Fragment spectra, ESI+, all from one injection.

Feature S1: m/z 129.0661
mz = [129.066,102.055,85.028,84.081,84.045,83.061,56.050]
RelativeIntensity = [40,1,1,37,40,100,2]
ion = ["precursor","","","","C4H6NO+","C4H7N2+",""]
Interpretation: The ion is C5H9N2O2+. Elutes at 16 s.
Chance of each structure: Glutamine, NC(=O)CCC(N)C(=O)O as [M+H-H2O]+, p=0.30; 2-Amino-4-cyanobutanoic acid, N#CCCC(N)C(=O)O as [M+H]+, p=0.17; 5-amino-3,4-dihydro-2H-pyrrole-2-carboxylic acid, NC1=NC(C(=O)O)CC1 as [M+H]+, p=0.06; none of these, p=0.47

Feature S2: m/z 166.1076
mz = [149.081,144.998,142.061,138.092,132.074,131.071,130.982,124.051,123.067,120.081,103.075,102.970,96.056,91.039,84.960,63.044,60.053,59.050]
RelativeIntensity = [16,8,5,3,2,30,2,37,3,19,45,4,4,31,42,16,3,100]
ion = ["C6H13O4+","","","","","C6H11O3+","","","","","C5H11O2+","","","C3H7O3+","","C2H7O2+","","C3H7O+"]
Interpretation: The ion is C6H16NO4+. Elutes at 27 s.

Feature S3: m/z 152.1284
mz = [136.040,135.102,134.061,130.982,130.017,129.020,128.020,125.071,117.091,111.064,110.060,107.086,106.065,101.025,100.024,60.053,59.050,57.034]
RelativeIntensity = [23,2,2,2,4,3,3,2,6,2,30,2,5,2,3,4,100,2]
ion = ["","","","","","","","","C6H13O2+","","","","","","","","C3H7O+",""]
Interpretation: Likely formula C6H14O3 ([M+NH4]+, ion C6H18NO3+). Likely class: Organooxygen compounds. Elutes at 45 s.
Chance of each structure for C6H14O3 [M+NH4]+: poly(propylene glycol) macromolecule, CC(O)COC(C)CO, p=0.12; 1,1'-oxydi-2-propanol, CC(O)COCC(C)O, p=0.07; none of these, p=0.81

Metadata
Organism or sample type: Homo sapiens
MS platform: Q Exactive
Study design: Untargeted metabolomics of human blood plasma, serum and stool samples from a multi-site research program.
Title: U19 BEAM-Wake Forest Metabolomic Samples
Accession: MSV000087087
